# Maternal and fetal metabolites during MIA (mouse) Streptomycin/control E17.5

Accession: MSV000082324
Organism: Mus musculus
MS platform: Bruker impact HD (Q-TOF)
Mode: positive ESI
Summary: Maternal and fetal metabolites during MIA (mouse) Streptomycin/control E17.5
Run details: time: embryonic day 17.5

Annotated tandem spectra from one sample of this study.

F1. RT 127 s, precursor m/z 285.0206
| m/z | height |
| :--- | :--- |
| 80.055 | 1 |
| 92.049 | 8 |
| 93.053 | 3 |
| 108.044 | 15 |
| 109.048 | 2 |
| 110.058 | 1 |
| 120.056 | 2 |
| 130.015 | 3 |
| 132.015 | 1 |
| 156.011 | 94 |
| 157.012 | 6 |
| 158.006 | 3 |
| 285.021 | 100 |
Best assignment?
Composition C10H10ClN4O2S+; not identified further. Class: Benzene and substituted derivatives.
Peak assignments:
- 92.049 C6H6N+
- 156.011 C6H6NO2S+
- 285.021 C10H10ClN4O2S+ precursor

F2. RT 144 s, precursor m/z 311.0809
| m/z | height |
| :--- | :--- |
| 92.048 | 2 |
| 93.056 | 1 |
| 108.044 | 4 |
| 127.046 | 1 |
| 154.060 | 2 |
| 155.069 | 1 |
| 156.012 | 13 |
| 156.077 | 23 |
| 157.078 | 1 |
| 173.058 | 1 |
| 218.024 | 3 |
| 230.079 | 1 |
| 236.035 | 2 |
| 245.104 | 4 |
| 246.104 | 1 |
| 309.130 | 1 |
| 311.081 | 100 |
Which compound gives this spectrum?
Neutral formula C12H14N4O4S ([M+H]+); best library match Sulfadimethoxine, SMILES COc1cc(NS(=O)(=O)c2ccc(N)cc2)nc(OC)n1. Stereochemistry is not determined.
Peak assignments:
- 93.056 C3H9O3+
- 108.044 C6H6NO+
- 156.012 C6H6NO2S+
- 156.077 C6H10N3O2+
- 218.024 C6H8N3O4S+ (C6H7N lost)
- 245.104 C12H13N4O2+ (H2O2S lost)
- 311.081 C12H15N4O4S+ precursor

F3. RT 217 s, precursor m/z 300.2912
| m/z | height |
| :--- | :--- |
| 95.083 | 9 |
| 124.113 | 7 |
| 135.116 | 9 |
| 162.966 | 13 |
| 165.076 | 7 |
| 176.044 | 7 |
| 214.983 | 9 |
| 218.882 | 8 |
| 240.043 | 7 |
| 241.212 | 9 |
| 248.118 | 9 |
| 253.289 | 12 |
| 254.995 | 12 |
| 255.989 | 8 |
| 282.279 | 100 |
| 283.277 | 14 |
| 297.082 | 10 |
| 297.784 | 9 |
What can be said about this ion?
Composition C18H38NO2+; not identified further.
Peak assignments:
- 124.113 C8H14N+
- 135.116 C10H15+
- 282.279 C18H36NO+ (H2O lost)

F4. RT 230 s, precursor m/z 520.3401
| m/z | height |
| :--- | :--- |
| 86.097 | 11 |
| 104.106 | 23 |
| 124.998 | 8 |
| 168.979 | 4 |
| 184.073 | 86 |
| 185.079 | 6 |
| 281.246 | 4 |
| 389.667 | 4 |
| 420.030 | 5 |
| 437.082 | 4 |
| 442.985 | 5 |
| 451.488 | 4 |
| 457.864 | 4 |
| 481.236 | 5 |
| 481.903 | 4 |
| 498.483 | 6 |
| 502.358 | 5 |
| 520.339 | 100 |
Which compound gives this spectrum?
lysophosphatidylcholine; LPC 18:2; C26H50NO7P; [M+H]+.
Peak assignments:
- 86.097 C5H12N+
- 104.106 C5H14NO+
- 184.073 C5H15NO4P+
- 281.246 C18H33O2+
- 520.339 C26H51NO7P+ precursor

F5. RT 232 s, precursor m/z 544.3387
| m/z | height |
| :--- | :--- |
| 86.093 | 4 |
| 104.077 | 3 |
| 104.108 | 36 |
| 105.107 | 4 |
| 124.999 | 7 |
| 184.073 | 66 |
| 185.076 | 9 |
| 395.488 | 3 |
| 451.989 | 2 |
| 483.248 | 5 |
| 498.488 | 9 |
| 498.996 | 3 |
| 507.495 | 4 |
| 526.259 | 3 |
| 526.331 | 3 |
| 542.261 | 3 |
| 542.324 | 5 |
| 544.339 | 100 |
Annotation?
Level 3: LPC 20:4 | C28H50NO7P | [M+H]+.
Peak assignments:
- 104.108 C5H14NO+
- 124.999 C2H6O4P+
- 184.073 C5H15NO4P+
- 526.331 C28H49NO6P+ (H2O lost)
- 544.339 C28H51NO7P+ precursor

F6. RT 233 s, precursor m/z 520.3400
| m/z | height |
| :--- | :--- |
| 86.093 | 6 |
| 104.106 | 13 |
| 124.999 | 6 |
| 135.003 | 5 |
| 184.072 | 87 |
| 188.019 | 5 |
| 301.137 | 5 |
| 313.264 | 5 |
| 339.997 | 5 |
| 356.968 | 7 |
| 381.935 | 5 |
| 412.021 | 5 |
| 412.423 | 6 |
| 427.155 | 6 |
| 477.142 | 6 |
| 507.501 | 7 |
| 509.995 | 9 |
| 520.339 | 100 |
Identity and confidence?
Lipid: LPC 18:2 (C26H50NO7P, [M+H]+). The chain is known only by its carbons and double bonds.
Peak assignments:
- 104.106 C5H14NO+
- 520.339 C26H51NO7P+ precursor

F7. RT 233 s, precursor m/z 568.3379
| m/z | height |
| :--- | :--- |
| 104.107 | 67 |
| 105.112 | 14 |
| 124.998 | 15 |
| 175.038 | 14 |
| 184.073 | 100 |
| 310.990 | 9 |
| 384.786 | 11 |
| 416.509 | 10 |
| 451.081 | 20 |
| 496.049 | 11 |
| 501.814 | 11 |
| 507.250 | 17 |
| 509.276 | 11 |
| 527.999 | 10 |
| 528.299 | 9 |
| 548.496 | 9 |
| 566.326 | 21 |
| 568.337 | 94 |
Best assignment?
LPC 22:6, C30H50NO7P, [M+H]+; lysophosphatidylcholine by its class-specific fragments. The chain is known only by its carbons and double bonds.
Peak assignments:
- 104.107 C5H14NO+
- 175.038 C3H12O6P+
- 184.073 C5H15NO4P+
- 568.337 C30H51NO7P+ precursor

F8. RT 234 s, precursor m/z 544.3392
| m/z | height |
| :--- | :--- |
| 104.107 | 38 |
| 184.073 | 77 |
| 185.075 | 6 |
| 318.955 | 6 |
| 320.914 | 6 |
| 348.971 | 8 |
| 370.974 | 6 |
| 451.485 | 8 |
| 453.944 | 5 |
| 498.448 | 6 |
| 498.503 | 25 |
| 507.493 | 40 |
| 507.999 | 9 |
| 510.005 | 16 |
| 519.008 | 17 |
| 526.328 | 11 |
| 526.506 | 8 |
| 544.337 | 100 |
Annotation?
Level 3: LPC 20:4 | C28H50NO7P | [M+H]+. The chain is known only by its carbons and double bonds.
Peak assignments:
- 104.107 C5H14NO+
- 184.073 C5H15NO4P+
- 526.328 C28H49NO6P+ (H2O lost)
- 544.337 C28H51NO7P+ precursor

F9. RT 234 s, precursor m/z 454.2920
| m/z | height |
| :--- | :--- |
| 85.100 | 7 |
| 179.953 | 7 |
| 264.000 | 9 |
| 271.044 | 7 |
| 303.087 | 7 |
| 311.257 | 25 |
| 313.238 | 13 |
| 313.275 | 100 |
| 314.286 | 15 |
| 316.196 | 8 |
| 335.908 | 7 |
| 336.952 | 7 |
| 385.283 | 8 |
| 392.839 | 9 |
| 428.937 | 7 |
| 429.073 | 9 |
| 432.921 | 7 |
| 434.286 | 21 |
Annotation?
[M+H]+ of LPE 16:0, C21H44NO7P (rule-based lipid annotation).
Peak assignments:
- 85.100 C6H13+
- 311.257 C19H35O3+
- 313.238 C18H33O4+
- 313.275 C19H37O3+

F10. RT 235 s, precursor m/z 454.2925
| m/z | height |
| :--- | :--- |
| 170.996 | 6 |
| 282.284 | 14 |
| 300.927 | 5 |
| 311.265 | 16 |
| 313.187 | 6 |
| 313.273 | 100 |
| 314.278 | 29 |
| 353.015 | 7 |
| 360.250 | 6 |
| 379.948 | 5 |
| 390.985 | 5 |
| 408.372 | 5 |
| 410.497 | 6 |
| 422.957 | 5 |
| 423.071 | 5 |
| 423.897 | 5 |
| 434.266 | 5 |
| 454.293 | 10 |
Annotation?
Lipid: LPE 16:0 (C21H44NO7P, [M+H]+). Branching and the place of the chain on the backbone are not determined.
Peak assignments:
- 313.273 C19H37O3+
- 454.293 C21H45NO7P+ precursor

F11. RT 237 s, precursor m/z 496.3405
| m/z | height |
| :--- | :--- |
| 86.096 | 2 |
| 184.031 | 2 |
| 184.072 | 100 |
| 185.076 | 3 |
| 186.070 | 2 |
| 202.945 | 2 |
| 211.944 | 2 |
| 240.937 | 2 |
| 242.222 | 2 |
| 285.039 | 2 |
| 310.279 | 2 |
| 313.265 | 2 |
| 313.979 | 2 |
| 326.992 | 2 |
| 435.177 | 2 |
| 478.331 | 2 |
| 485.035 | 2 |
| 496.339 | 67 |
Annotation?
Composition C24H51NO7P+; not identified further.

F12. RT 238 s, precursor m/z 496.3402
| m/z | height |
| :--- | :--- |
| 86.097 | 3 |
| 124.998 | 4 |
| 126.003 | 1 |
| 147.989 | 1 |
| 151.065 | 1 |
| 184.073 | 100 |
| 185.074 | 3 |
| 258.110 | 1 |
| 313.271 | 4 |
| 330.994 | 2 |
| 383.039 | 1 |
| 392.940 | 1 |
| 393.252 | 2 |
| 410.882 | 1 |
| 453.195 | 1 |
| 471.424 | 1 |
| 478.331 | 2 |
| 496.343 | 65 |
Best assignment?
Composition C24H51NO7P+; not identified further.
Peak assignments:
- 184.073 C5H15NO4P+
- 496.343 C24H51NO7P+ precursor

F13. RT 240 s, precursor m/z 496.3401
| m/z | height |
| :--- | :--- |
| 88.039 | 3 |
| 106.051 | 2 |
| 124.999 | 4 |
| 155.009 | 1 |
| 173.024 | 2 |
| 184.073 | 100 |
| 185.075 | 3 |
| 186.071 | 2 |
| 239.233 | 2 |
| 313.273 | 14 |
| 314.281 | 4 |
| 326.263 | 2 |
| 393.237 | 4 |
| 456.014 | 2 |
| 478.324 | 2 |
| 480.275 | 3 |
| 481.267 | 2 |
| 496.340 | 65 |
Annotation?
Composition C24H51NO7P+; not identified further. Class: Glycerophospholipids.
Peak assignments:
- 184.073 C5H15NO4P+
- 313.273 C19H37O3+
- 496.340 C24H51NO7P+ precursor

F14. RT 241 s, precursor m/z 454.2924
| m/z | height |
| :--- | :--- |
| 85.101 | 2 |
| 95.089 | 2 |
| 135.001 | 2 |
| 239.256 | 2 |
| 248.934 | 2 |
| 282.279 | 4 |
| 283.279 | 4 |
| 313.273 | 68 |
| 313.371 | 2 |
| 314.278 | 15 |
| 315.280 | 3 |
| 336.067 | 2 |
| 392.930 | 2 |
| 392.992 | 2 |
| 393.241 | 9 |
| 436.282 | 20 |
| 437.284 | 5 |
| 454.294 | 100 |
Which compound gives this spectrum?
[M+H]+ of LPE 16:0, C21H44NO7P (rule-based lipid annotation). The spectrum gives chain length, not branching or attachment site.
Peak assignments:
- 282.279 C18H36NO+
- 313.273 C19H37O3+
- 393.241 C19H38O6P+ (C2H7NO lost)
- 436.282 C21H43NO6P+ (H2O lost)
- 454.294 C21H45NO7P+ precursor

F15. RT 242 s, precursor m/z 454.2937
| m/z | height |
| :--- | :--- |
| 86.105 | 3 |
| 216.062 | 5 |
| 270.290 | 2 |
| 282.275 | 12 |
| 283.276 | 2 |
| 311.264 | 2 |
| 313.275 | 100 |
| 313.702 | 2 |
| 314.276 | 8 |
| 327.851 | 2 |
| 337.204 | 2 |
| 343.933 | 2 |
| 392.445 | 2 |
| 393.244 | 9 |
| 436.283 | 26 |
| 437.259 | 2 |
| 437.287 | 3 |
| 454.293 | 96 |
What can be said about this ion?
Fragments are those of a lysophosphatidylethanolamine. Mass fits LPE 16:0, C21H44NO7P, as [M+H]+.
Peak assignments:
- 313.275 C19H37O3+
- 393.244 C19H38O6P+ (C2H7NO lost)
- 436.283 C21H43NO6P+ (H2O lost)
- 454.293 C21H45NO7P+ precursor

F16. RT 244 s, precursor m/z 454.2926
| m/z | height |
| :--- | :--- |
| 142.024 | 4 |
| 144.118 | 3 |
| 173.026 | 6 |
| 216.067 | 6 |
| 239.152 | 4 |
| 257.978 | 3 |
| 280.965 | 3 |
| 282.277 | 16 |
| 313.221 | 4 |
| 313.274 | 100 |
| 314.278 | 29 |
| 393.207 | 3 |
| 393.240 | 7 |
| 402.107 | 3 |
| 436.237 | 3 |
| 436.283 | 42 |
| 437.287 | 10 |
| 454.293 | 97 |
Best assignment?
lysophosphatidylethanolamine; LPE 16:0; C21H44NO7P; [M+H]+.
Peak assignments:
- 313.274 C19H37O3+
- 393.240 C19H38O6P+ (C2H7NO lost)
- 436.283 C21H43NO6P+ (H2O lost)
- 454.293 C21H45NO7P+ precursor

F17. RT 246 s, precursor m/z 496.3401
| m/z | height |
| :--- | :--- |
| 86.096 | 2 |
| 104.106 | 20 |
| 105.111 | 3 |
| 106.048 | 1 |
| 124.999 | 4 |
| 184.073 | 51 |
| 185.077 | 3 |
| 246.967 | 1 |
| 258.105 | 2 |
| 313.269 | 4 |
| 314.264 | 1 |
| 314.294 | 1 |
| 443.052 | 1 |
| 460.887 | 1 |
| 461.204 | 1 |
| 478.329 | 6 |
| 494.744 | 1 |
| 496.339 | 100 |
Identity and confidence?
LPC 16:0, C24H50NO7P, [M+H]+; lysophosphatidylcholine by its class-specific fragments.
Peak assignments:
- 104.106 C5H14NO+
- 124.999 C2H6O4P+
- 184.073 C5H15NO4P+
- 478.329 C24H49NO6P+ (H2O lost)
- 496.339 C24H51NO7P+ precursor

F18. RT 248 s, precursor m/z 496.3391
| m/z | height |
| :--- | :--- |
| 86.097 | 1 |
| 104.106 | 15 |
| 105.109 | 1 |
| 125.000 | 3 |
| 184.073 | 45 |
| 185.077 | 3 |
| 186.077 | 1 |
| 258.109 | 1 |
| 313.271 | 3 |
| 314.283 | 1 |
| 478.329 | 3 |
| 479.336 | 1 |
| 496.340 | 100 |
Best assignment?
Lipid: LPC 16:0 (C24H50NO7P, [M+H]+).
Peak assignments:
- 104.106 C5H14NO+
- 125.000 C2H6O4P+
- 184.073 C5H15NO4P+
- 478.329 C24H49NO6P+ (H2O lost)
- 496.340 C24H51NO7P+ precursor

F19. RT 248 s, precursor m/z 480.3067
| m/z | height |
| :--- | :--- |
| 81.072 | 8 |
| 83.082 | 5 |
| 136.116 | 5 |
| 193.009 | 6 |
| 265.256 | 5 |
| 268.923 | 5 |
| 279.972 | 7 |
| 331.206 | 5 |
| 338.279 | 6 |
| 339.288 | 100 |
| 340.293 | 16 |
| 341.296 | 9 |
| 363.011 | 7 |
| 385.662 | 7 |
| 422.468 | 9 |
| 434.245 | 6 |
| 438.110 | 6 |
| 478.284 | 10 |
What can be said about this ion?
LPE 18:1, C23H46NO7P, [M+H]+; lysophosphatidylethanolamine by its class-specific fragments.
Peak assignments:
- 331.206 C17H32O4P+
- 339.288 C21H39O3+

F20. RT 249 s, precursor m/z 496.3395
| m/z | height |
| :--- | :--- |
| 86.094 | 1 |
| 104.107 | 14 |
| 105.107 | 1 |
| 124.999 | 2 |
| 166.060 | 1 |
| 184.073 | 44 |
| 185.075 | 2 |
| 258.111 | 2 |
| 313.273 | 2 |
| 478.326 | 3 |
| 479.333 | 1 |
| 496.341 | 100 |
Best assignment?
lysophosphatidylcholine; LPC 16:0; C24H50NO7P; [M+H]+. The spectrum gives chain length, not branching or attachment site.
Peak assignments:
- 104.107 C5H14NO+
- 124.999 C2H6O4P+
- 184.073 C5H15NO4P+
- 313.273 C19H37O3+
- 478.326 C24H49NO6P+ (H2O lost)
- 496.341 C24H51NO7P+ precursor

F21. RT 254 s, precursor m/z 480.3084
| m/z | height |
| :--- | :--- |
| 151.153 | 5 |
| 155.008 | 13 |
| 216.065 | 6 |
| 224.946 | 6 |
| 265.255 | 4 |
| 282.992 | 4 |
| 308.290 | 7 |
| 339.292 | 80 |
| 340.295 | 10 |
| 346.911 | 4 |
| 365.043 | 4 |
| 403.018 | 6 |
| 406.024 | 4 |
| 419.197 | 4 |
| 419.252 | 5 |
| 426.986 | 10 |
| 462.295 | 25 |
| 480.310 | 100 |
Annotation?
Fragments are those of a lysophosphatidylethanolamine. Mass fits LPE 18:1, C23H46NO7P, as [M+H]+.
Peak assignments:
- 265.255 C18H33O+
- 339.292 C21H39O3+
- 462.295 C23H45NO6P+ (H2O lost)
- 480.310 C23H47NO7P+ precursor

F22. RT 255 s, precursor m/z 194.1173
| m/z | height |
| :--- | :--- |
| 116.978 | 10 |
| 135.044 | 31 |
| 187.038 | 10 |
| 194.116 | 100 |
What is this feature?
Composition C11H16NO2+; not identified further.
Peak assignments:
- 135.044 C8H7O2+ (C3H9N lost)
- 194.116 C11H16NO2+ precursor

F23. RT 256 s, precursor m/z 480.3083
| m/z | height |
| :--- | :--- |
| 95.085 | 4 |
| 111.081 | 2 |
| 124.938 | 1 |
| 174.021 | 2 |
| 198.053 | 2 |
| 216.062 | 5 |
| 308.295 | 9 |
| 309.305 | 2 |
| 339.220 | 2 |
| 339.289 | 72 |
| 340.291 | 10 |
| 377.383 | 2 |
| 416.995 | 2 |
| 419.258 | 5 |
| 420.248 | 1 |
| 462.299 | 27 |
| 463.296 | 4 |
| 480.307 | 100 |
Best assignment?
[M+H]+ of LPE 18:1, C23H46NO7P (rule-based lipid annotation).
Peak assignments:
- 95.085 C7H11+
- 308.295 C20H38NO+
- 339.289 C21H39O3+
- 419.258 C21H40O6P+ (C2H7NO lost)
- 462.299 C23H45NO6P+ (H2O lost)
- 480.307 C23H47NO7P+ precursor

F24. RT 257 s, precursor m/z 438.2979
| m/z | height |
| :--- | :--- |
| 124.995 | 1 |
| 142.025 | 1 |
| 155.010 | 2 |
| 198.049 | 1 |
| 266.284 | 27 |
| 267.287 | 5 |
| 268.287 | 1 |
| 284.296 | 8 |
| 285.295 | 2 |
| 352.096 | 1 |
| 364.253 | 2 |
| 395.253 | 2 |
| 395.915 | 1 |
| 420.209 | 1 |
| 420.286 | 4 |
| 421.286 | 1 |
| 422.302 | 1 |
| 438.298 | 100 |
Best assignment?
C21H45NO6P+; most likely C21H44NO6P as [M+H]+. No structure assigned.
Peak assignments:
- 155.010 C3H8O5P+
- 266.284 C18H36N+
- 284.296 C18H38NO+
- 420.286 C21H43NO5P+ (H2O lost)
- 438.298 C21H45NO6P+ precursor

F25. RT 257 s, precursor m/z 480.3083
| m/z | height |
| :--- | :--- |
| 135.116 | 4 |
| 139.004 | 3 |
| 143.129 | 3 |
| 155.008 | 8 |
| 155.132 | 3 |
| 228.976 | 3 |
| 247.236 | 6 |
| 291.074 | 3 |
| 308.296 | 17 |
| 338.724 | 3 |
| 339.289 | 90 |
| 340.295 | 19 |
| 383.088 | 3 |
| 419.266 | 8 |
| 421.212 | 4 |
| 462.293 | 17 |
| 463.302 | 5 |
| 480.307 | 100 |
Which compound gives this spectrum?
Fragments are those of a lysophosphatidylethanolamine. Mass fits LPE 18:1, C23H46NO7P, as [M+H]+.
Peak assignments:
- 135.116 C10H15+
- 308.296 C20H38NO+
- 339.289 C21H39O3+
- 480.307 C23H47NO7P+ precursor

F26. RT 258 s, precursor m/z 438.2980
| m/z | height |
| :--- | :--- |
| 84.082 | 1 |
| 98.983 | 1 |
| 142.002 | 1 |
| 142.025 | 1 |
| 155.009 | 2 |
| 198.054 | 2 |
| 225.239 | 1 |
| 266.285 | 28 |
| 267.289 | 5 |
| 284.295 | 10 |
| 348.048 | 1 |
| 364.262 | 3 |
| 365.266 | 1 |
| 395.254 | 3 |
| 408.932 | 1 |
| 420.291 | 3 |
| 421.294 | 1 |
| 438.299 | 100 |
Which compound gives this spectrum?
[M+H]+ of C21H44NO6P. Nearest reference: LPE O-16:1; the fit is partial.
Peak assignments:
- 266.285 C18H36N+
- 284.295 C18H38NO+
- 364.262 C18H39NO4P+ (C3H6O2 lost)
- 420.291 C21H43NO5P+ (H2O lost)
- 438.299 C21H45NO6P+ precursor

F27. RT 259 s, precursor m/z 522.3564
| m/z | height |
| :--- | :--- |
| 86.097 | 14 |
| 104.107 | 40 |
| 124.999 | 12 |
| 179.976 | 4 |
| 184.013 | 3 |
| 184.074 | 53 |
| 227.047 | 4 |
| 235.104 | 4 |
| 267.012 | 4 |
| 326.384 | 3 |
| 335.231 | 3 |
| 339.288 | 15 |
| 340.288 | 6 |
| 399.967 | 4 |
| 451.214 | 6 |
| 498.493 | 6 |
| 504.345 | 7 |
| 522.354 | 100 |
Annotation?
Level 3: LPC 18:1 | C26H52NO7P | [M+H]+.
Peak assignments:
- 86.097 C5H12N+
- 104.107 C5H14NO+
- 184.074 C5H15NO4P+
- 227.047 C10H12O4P+
- 339.288 C21H39O3+
- 504.345 C26H51NO6P+ (H2O lost)
- 522.354 C26H53NO7P+ precursor

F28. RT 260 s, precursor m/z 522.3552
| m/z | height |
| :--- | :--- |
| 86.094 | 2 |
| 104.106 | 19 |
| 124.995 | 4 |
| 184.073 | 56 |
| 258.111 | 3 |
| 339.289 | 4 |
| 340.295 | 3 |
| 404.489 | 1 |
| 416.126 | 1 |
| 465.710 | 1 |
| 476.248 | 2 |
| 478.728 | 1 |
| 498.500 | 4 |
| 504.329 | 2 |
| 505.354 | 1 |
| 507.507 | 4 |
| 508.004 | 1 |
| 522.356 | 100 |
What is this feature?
Fragments are those of a lysophosphatidylcholine. Mass fits LPC 18:1, C26H52NO7P, as [M+H]+.
Peak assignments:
- 104.106 C5H14NO+
- 184.073 C5H15NO4P+
- 339.289 C21H39O3+
- 522.356 C26H53NO7P+ precursor

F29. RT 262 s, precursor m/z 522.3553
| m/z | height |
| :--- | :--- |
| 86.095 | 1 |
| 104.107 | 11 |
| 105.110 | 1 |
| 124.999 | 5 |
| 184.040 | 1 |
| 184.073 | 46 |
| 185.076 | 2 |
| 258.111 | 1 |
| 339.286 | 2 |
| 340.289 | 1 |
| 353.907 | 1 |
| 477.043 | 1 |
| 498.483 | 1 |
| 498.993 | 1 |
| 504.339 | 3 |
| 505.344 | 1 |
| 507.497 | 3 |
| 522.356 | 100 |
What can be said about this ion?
Level 3: LPC 18:1 | C26H52NO7P | [M+H]+.
Peak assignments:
- 104.107 C5H14NO+
- 124.999 C2H6O4P+
- 184.073 C5H15NO4P+
- 522.356 C26H53NO7P+ precursor
